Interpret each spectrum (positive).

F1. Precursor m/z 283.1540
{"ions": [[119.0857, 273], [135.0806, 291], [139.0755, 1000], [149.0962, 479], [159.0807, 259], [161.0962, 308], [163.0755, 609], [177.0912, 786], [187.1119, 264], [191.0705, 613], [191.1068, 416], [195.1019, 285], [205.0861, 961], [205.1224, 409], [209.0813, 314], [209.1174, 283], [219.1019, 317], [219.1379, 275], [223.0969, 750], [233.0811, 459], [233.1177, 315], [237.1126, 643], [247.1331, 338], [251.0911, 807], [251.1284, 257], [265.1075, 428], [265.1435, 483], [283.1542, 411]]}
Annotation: Likely formula C15H22O5 ([M+H]+, ion C15H23O5+). (p = 0.95). Retention time: 814 s.
Annotated peaks: 119.0857 C9H11+; 135.0806 C9H11O+; 139.0755 C8H11O2+; 149.0962 C10H13O+; 161.0962 C11H13O+; 163.0755 C10H11O2+; 177.0912 C11H13O2+; 187.1119 C13H15O+; 191.1068 C12H15O2+; 195.1019 C11H15O3+; 205.0861 C12H13O3+; 205.1224 C13H17O2+; 209.0813 C11H13O4+; 209.1174 C12H17O3+; 219.1019 C13H15O3+; 219.1379 C14H19O2+; 223.0969 C12H15O4+; 233.1177 C14H17O3+; 237.1126 C13H17O4+; 247.1331 C15H19O3+; 251.1284 C14H19O4+; 265.1435 C15H21O4+; 283.1542 C15H23O5+ (precursor)

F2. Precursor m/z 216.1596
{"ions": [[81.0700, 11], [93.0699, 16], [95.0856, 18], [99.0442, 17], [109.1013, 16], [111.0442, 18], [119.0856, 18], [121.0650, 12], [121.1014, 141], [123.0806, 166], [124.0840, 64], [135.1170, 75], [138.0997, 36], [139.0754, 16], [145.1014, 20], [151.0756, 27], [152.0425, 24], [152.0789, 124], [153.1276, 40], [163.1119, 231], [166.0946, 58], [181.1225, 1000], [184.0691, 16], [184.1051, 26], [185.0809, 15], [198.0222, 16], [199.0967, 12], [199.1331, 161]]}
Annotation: Likely formula C11H18O3 ([M+NH4]+, ion C11H22NO3+). (p = 0.94). Retention time: 815 s.
Ranked candidates for C11H18O3 [M+NH4]+: 0.30 5-(6-oxoheptyl)oxolan-2-one, CC(=O)CCCCCC1CCC(=O)O1; 0.12 undecane-2,5,10-trione, CC(=O)CCCCC(=O)CCC(C)=O; 0.04 CC(=O)CCCCC1OC(=O)CC1C (in silico); 0.54 something else
Annotated peaks: 121.1014 C9H13+; 123.0806 C8H11O+; 135.1170 C10H15+; 153.1276 C10H17O+; 163.1119 C11H15O+; 181.1225 C11H17O2+; 199.1331 C11H19O3+

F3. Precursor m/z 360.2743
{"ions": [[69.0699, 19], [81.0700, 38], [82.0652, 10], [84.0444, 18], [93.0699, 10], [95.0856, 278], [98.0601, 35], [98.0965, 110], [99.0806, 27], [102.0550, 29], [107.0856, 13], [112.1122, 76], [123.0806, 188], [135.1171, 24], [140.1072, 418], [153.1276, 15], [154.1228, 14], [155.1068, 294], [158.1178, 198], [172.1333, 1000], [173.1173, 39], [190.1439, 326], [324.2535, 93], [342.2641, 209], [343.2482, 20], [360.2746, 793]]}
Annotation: Composition C19H38NO5+; not identified further. (p = 1.00). Retention time: 817 s.
Annotated peaks: 95.0856 C7H11+; 98.0965 C6H12N+; 112.1122 C7H14N+; 123.0806 C8H11O+; 140.1072 C8H14NO+; 155.1068 C9H15O2+; 158.1178 C8H16NO2+; 172.1333 C9H18NO2+; 190.1439 C9H20NO3+; 324.2535 C19H34NO3+; 342.2641 C19H36NO4+; 360.2746 C19H38NO5+ (precursor)

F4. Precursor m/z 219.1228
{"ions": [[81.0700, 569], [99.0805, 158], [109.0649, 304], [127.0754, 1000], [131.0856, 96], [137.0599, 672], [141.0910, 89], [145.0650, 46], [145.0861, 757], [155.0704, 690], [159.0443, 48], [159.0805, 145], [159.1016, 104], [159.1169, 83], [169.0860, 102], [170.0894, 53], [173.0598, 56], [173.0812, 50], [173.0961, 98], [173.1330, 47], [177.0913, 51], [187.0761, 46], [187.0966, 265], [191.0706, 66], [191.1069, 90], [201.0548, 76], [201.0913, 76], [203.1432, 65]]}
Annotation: Likely formula C10H18O5 ([M+H]+, ion C10H19O5+). (p = 0.98). Retention time: 818 s.
Ranked candidates for C10H18O5 [M+H]+: 0.30 dimethyl 2-hydroxyoctanedioate, COC(=O)CCCCCC(O)C(=O)OC; 0.70 something else
Annotated peaks: 81.0700 C6H9+; 99.0805 C6H11O+; 109.0649 C7H9O+; 127.0754 C7H11O2+; 137.0599 C8H9O2+; 141.0910 C8H13O2+; 145.0861 C7H13O3+; 155.0704 C8H11O3+; 159.1016 C8H15O3+; 169.0860 C9H13O3+; 173.0812 C8H13O4+; 187.0966 C9H15O4+

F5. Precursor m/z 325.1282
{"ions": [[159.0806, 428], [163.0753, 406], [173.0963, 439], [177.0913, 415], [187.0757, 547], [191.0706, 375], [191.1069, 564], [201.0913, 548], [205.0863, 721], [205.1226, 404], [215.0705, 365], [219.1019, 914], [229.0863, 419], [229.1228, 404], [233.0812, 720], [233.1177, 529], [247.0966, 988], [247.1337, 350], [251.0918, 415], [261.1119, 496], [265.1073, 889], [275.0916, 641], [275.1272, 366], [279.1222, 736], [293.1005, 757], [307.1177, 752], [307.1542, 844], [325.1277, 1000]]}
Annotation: Composition C16H21O7+; not identified further. (p = 1.00). Retention time: 820 s.
Annotated peaks: 159.0806 C11H11O+; 163.0753 C10H11O2+; 173.0963 C12H13O+; 177.0913 C11H13O2+; 187.0757 C12H11O2+; 191.0706 C11H11O3+; 191.1069 C12H15O2+; 201.0913 C13H13O2+; 205.0863 C12H13O3+; 205.1226 C13H17O2+; 215.0705 C13H11O3+; 219.1019 C13H15O3+; 229.0863 C14H13O3+; 229.1228 C15H17O2+; 233.0812 C13H13O4+; 233.1177 C14H17O3+; 247.0966 C14H15O4+; 247.1337 C15H19O3+; 251.0918 C13H15O5+; 261.1119 C15H17O4+; 265.1073 C14H17O5+; 275.0916 C15H15O5+; 279.1222 C15H19O5+; 307.1177 C16H19O6+; 325.1277 C16H21O7+ (precursor)

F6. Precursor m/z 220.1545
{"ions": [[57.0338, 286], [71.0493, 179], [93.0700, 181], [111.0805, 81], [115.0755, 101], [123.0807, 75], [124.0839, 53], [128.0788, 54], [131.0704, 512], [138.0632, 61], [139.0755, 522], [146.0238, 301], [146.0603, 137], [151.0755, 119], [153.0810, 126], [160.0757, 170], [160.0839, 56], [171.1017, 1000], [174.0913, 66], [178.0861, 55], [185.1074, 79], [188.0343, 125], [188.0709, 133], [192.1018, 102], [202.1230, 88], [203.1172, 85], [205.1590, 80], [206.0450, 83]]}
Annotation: Likely formula C10H18O4 ([M+NH4]+, ion C10H22NO4+). (p = 0.98). Retention time: 820 s.
Annotated peaks: 57.0338 C3H5O+; 71.0493 C4H7O+; 93.0700 C7H9+; 111.0805 C7H11O+; 115.0755 C6H11O2+; 123.0807 C8H11O+; 131.0704 C6H11O3+; 139.0755 C8H11O2+; 171.1017 C9H15O3+

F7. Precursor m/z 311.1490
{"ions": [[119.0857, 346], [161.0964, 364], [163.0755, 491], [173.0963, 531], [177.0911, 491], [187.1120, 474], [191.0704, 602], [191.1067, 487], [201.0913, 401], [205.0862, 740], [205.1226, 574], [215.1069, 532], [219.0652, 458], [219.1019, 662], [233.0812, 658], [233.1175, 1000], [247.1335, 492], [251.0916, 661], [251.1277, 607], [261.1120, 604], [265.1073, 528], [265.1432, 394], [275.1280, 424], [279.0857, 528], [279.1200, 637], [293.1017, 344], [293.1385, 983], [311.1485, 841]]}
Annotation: Likely formula C16H22O6 ([M+H]+, ion C16H23O6+). (p = 0.97). Retention time: 820 s.
Annotated peaks: 119.0857 C9H11+; 161.0964 C11H13O+; 163.0755 C10H11O2+; 173.0963 C12H13O+; 177.0911 C11H13O2+; 187.1120 C13H15O+; 191.0704 C11H11O3+; 191.1067 C12H15O2+; 201.0913 C13H13O2+; 205.0862 C12H13O3+; 205.1226 C13H17O2+; 215.1069 C14H15O2+; 219.1019 C13H15O3+; 233.0812 C13H13O4+; 233.1175 C14H17O3+; 247.1335 C15H19O3+; 251.0916 C13H15O5+; 251.1277 C14H19O4+; 261.1120 C15H17O4+; 265.1073 C14H17O5+; 265.1432 C15H21O4+; 275.1280 C16H19O4+; 293.1385 C16H21O5+; 311.1485 C16H23O6+ (precursor)

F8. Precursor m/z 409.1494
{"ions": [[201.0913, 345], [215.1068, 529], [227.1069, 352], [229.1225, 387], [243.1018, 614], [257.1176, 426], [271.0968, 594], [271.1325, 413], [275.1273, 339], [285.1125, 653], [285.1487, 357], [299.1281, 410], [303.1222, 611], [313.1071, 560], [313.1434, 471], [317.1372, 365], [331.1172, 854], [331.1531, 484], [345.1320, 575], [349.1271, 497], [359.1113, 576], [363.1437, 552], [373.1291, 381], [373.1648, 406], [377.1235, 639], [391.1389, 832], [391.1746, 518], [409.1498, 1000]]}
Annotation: Likely formula C20H24O9 ([M+H]+, ion C20H25O9+). (p = 0.95). Retention time: 821 s.
Annotated peaks: 201.0913 C13H13O2+; 215.1068 C14H15O2+; 227.1069 C15H15O2+; 229.1225 C15H17O2+; 243.1018 C15H15O3+; 257.1176 C16H17O3+; 271.0968 C16H15O4+; 271.1325 C17H19O3+; 275.1273 C16H19O4+; 285.1125 C17H17O4+; 285.1487 C18H21O3+; 299.1281 C18H19O4+; 303.1222 C17H19O5+; 313.1071 C18H17O5+; 313.1434 C19H21O4+; 331.1172 C18H19O6+; 363.1437 C19H23O7+; 373.1291 C20H21O7+; 377.1235 C19H21O8+; 391.1389 C20H23O8+; 409.1498 C20H25O9+ (precursor)

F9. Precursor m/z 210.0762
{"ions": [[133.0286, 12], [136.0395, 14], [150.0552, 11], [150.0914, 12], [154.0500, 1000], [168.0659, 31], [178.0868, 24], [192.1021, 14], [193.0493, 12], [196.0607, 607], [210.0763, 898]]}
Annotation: Composition C10H12NO4+; not identified further. (p = 0.99). Retention time: 821 s.
Annotated peaks: 154.0500 C7H8NO3+; 196.0607 C9H10NO4+; 210.0763 C10H12NO4+ (precursor)

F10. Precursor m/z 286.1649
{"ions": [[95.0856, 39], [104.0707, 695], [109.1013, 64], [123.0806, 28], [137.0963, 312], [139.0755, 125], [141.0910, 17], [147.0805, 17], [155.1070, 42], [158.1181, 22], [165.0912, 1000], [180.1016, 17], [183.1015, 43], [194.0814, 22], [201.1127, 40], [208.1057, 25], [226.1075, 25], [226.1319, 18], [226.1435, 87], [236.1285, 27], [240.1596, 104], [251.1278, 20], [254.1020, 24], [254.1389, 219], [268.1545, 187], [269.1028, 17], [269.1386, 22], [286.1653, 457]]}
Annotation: Composition C14H24NO5+; not identified further. (p = 0.99). Retention time: 822 s.
Annotated peaks: 104.0707 C4H10NO2+; 109.1013 C8H13+; 137.0963 C9H13O+; 139.0755 C8H11O2+; 155.1070 C9H15O2+; 165.0912 C10H13O2+; 183.1015 C10H15O3+; 201.1127 C10H17O4+; 226.1435 C12H20NO3+; 240.1596 C13H22NO3+; 254.1389 C13H20NO4+; 268.1545 C14H22NO4+; 286.1653 C14H24NO5+ (precursor)

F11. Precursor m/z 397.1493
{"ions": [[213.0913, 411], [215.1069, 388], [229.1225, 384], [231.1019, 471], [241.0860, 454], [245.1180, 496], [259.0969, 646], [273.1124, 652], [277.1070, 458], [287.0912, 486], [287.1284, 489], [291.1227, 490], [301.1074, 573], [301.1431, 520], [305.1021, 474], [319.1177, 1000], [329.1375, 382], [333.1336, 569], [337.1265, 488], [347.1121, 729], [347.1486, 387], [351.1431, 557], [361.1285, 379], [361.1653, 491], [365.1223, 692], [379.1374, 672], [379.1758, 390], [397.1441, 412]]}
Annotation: Likely formula C19H24O9 ([M+H]+, ion C19H25O9+). (p = 0.96). Retention time: 824 s.
Annotated peaks: 213.0913 C14H13O2+; 215.1069 C14H15O2+; 229.1225 C15H17O2+; 231.1019 C14H15O3+; 245.1180 C15H17O3+; 259.0969 C15H15O4+; 273.1124 C16H17O4+; 277.1070 C15H17O5+; 287.0912 C16H15O5+; 287.1284 C17H19O4+; 291.1227 C16H19O5+; 301.1074 C17H17O5+; 301.1431 C18H21O4+; 305.1021 C16H17O6+; 319.1177 C17H19O6+; 333.1336 C18H21O6+; 347.1121 C18H19O7+; 361.1285 C19H21O7+

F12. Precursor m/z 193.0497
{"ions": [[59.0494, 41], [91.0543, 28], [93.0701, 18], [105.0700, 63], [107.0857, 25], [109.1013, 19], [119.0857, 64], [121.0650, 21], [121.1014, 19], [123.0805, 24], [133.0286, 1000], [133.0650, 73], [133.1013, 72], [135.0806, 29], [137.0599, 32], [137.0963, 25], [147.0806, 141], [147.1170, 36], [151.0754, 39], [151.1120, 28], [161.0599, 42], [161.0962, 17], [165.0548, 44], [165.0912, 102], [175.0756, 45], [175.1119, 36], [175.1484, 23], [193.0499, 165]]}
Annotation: Composition C10H9O4+; not identified further. (p = 0.99). Retention time: 824 s.
Annotated peaks: 105.0700 C8H9+; 133.0286 C8H5O2+; 165.0548 C9H9O3+; 193.0499 C10H9O4+ (precursor)

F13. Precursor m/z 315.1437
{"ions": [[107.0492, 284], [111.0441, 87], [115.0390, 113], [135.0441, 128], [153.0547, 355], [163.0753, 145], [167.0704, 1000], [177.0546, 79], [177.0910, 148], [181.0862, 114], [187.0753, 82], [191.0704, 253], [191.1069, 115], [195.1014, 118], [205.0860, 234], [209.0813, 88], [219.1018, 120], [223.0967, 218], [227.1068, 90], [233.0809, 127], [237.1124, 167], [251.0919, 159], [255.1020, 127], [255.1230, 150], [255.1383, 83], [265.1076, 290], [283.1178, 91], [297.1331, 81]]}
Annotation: Composition C15H23O7+; not identified further. (p = 0.95). Retention time: 824 s.
Annotated peaks: 107.0492 C7H7O+; 111.0441 C6H7O2+; 115.0390 C5H7O3+; 135.0441 C8H7O2+; 153.0547 C8H9O3+; 163.0753 C10H11O2+; 167.0704 C9H11O3+; 177.0910 C11H13O2+; 181.0862 C10H13O3+; 187.0753 C12H11O2+; 191.1069 C12H15O2+; 195.1014 C11H15O3+; 205.0860 C12H13O3+; 209.0813 C11H13O4+; 219.1018 C13H15O3+; 223.0967 C12H15O4+; 233.0809 C13H13O4+; 237.1124 C13H17O4+; 251.0919 C13H15O5+; 255.1230 C13H19O5+; 265.1076 C14H17O5+; 283.1178 C14H19O6+; 297.1331 C15H21O6+

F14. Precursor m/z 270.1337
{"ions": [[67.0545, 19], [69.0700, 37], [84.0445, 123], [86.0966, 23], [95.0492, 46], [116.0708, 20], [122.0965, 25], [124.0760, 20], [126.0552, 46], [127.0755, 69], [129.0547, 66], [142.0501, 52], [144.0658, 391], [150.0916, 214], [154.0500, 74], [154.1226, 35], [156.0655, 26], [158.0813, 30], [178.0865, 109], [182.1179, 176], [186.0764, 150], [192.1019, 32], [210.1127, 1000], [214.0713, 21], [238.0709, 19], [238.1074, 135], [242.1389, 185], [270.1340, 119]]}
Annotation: Composition C13H20NO5+; not identified further. Likely class: Carboxylic acids and derivatives. (p = 0.99). Retention time: 826 s.
Annotated peaks: 84.0445 C4H6NO+; 95.0492 C6H7O+; 126.0552 C6H8NO2+; 127.0755 C7H11O2+; 129.0547 C6H9O3+; 142.0501 C6H8NO3+; 144.0658 C6H10NO3+; 150.0916 C9H12NO+; 154.0500 C7H8NO3+; 178.0865 C10H12NO2+; 182.1179 C10H16NO2+; 186.0764 C8H12NO4+; 210.1127 C11H16NO3+; 238.1074 C12H16NO4+; 242.1389 C12H20NO4+; 270.1340 C13H20NO5+ (precursor)

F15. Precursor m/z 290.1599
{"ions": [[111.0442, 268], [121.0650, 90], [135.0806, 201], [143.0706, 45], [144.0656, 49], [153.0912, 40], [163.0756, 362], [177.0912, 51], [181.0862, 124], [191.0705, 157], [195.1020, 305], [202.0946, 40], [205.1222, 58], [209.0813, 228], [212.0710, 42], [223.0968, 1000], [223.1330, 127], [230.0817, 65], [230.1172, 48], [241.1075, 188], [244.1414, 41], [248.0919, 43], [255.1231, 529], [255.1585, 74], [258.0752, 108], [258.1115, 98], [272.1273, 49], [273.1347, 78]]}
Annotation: Likely formula C13H20O6 ([M+NH4]+, ion C13H24NO6+). (p = 0.98). Retention time: 829 s.
Annotated peaks: 111.0442 C6H7O2+; 121.0650 C8H9O+; 135.0806 C9H11O+; 143.0706 C7H11O3+; 163.0756 C10H11O2+; 177.0912 C11H13O2+; 181.0862 C10H13O3+; 191.0705 C11H11O3+; 195.1020 C11H15O3+; 209.0813 C11H13O4+; 223.0968 C12H15O4+; 241.1075 C12H17O5+; 255.1231 C13H19O5+

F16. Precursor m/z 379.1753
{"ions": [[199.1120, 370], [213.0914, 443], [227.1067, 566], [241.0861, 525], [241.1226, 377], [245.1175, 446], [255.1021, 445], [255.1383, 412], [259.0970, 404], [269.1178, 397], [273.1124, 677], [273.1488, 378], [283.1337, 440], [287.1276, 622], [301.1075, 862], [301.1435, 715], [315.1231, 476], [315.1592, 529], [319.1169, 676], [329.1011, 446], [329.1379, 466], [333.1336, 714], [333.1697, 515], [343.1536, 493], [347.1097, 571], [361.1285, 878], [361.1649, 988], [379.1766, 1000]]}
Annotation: Likely formula C20H26O7 ([M+H]+, ion C20H27O7+). (p = 0.95). Retention time: 830 s.
Annotated peaks: 199.1120 C14H15O+; 213.0914 C14H13O2+; 227.1067 C15H15O2+; 241.1226 C16H17O2+; 245.1175 C15H17O3+; 255.1383 C17H19O2+; 259.0970 C15H15O4+; 269.1178 C17H17O3+; 273.1124 C16H17O4+; 273.1488 C17H21O3+; 283.1337 C18H19O3+; 287.1276 C17H19O4+; 301.1075 C17H17O5+; 301.1435 C18H21O4+; 315.1231 C18H19O5+; 315.1592 C19H23O4+; 329.1379 C19H21O5+; 333.1336 C18H21O6+; 333.1697 C19H25O5+; 343.1536 C20H23O5+; 361.1649 C20H25O6+; 379.1766 C20H27O7+ (precursor)

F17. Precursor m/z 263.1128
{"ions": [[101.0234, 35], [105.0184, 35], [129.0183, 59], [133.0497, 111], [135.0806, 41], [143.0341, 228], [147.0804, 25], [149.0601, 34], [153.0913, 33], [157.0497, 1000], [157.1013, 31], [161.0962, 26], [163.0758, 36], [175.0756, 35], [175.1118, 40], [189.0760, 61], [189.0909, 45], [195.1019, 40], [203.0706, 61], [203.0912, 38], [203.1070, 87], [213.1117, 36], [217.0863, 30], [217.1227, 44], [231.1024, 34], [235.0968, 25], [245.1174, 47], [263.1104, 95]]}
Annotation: Likely formula C11H18O7 ([M+H]+, ion C11H19O7+). Likely class: Carboxylic acids and derivatives. (p = 0.99). Retention time: 831 s.
Annotated peaks: 129.0183 C5H5O4+; 133.0497 C5H9O4+; 135.0806 C9H11O+; 143.0341 C6H7O4+; 157.0497 C7H9O4+; 189.0760 C8H13O5+; 263.1104 C11H19O7+ (precursor)

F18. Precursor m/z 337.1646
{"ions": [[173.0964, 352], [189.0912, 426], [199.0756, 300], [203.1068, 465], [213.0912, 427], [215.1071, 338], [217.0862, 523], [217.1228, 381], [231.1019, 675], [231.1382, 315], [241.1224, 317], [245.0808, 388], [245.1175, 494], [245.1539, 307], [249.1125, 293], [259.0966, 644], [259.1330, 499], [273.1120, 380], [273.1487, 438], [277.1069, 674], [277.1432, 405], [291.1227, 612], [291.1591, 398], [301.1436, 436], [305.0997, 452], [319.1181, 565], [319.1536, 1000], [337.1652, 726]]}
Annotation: Composition C18H25O6+; not identified further. (p = 0.99). Retention time: 831 s.
Annotated peaks: 173.0964 C12H13O+; 189.0912 C12H13O2+; 203.1068 C13H15O2+; 215.1071 C14H15O2+; 217.0862 C13H13O3+; 217.1228 C14H17O2+; 231.1019 C14H15O3+; 231.1382 C15H19O2+; 241.1224 C16H17O2+; 245.1175 C15H17O3+; 245.1539 C16H21O2+; 249.1125 C14H17O4+; 259.0966 C15H15O4+; 259.1330 C16H19O3+; 273.1120 C16H17O4+; 273.1487 C17H21O3+; 277.1069 C15H17O5+; 277.1432 C16H21O4+; 291.1227 C16H19O5+; 291.1591 C17H23O4+; 301.1436 C18H21O4+; 319.1536 C18H23O5+; 337.1652 C18H25O6+ (precursor)

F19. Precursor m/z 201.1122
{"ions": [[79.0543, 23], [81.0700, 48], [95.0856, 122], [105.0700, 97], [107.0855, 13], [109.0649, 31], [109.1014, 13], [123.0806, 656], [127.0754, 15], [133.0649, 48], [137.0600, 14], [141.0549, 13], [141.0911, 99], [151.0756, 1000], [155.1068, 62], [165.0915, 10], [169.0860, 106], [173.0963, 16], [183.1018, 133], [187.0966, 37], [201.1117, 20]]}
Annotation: Level 3: related to the [M+H]+ ion of Cantharidin, CC12C(=O)OC(=O)C1(C)C1CCC2O1, with +H4 (+4.0313 Da). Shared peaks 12, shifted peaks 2. Formula C10H16O4, [M+H]+. The scaffold is a hypothesis. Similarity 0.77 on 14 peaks. Retention time: 833 s.
Annotated peaks: 79.0543 C6H7+; 81.0700 C6H9+; 95.0856 C7H11+; 105.0700 C8H9+; 107.0855 C8H11+; 109.0649 C7H9O+; 109.1014 C8H13+; 123.0806 C8H11O+; 127.0754 C7H11O2+; 133.0649 C9H9O+; 137.0600 C8H9O2+; 141.0549 C7H9O3+; 141.0911 C8H13O2+; 151.0756 C9H11O2+; 155.1068 C9H15O2+; 169.0860 C9H13O3+; 183.1018 C10H15O3+; 201.1117 C10H17O4+ (precursor)

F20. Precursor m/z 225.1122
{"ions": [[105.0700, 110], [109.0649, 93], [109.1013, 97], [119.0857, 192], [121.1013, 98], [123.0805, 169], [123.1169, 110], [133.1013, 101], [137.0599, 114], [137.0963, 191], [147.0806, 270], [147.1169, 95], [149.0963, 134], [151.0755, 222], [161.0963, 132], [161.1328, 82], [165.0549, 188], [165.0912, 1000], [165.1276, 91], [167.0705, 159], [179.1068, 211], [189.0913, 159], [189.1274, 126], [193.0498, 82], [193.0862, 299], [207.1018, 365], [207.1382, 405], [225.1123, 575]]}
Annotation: Composition C12H17O4+; not identified further. (p = 1.00). Retention time: 834 s.
Annotated peaks: 105.0700 C8H9+; 109.0649 C7H9O+; 109.1013 C8H13+; 119.0857 C9H11+; 121.1013 C9H13+; 123.0805 C8H11O+; 123.1169 C9H15+; 133.1013 C10H13+; 137.0599 C8H9O2+; 137.0963 C9H13O+; 147.0806 C10H11O+; 147.1169 C11H15+; 149.0963 C10H13O+; 151.0755 C9H11O2+; 161.0963 C11H13O+; 165.0549 C9H9O3+; 165.0912 C10H13O2+; 167.0705 C9H11O3+; 179.1068 C11H15O2+; 189.0913 C12H13O2+; 193.0862 C11H13O3+; 207.1018 C12H15O3+; 225.1123 C12H17O4+ (precursor)

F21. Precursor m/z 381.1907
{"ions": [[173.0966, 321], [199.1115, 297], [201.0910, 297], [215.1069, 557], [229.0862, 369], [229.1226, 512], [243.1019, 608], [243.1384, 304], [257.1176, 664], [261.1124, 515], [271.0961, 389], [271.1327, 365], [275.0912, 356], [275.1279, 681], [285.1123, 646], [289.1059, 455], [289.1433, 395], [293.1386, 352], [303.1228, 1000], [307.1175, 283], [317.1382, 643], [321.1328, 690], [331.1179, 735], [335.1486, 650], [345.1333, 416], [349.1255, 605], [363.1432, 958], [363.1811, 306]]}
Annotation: Likely formula C20H28O7 ([M+H]+, ion C20H29O7+). (p = 0.94). Retention time: 835 s.
Annotated peaks: 173.0966 C12H13O+; 199.1115 C14H15O+; 201.0910 C13H13O2+; 215.1069 C14H15O2+; 229.1226 C15H17O2+; 243.1384 C16H19O2+; 261.1124 C15H17O4+; 271.1327 C17H19O3+; 275.1279 C16H19O4+; 285.1123 C17H17O4+; 289.1433 C17H21O4+; 293.1386 C16H21O5+; 303.1228 C17H19O5+; 307.1175 C16H19O6+; 317.1382 C18H21O5+; 321.1328 C17H21O6+; 335.1486 C18H23O6+; 363.1811 C20H27O6+

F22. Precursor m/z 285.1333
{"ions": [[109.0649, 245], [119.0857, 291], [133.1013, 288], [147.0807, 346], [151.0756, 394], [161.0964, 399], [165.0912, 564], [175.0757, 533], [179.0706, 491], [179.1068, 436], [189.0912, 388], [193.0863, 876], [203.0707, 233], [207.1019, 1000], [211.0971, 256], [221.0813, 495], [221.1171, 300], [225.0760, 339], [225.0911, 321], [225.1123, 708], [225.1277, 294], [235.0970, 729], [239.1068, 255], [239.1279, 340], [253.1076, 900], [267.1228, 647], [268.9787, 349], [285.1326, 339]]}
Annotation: Likely formula C14H20O6 ([M+H]+, ion C14H21O6+). (p = 0.90). Retention time: 836 s.
Annotated peaks: 109.0649 C7H9O+; 119.0857 C9H11+; 133.1013 C10H13+; 147.0807 C10H11O+; 151.0756 C9H11O2+; 161.0964 C11H13O+; 165.0912 C10H13O2+; 175.0757 C11H11O2+; 179.0706 C10H11O3+; 179.1068 C11H15O2+; 189.0912 C12H13O2+; 193.0863 C11H13O3+; 203.0707 C12H11O3+; 207.1019 C12H15O3+; 211.0971 C11H15O4+; 221.0813 C12H13O4+; 221.1171 C13H17O3+; 225.0760 C11H13O5+; 225.1123 C12H17O4+; 235.0970 C13H15O4+; 239.1279 C13H19O4+; 253.1076 C13H17O5+; 267.1228 C14H19O5+; 285.1326 C14H21O6+ (precursor)

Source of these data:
Source given for the study: environmental samples
Extract: PPL solid-phase extraction
Method: laboratory 24
Material: algae extract 45% in marine DOM
Study: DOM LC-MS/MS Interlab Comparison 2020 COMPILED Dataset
Keywords: Dissolved Organic Matter, interlab comparison
MassIVE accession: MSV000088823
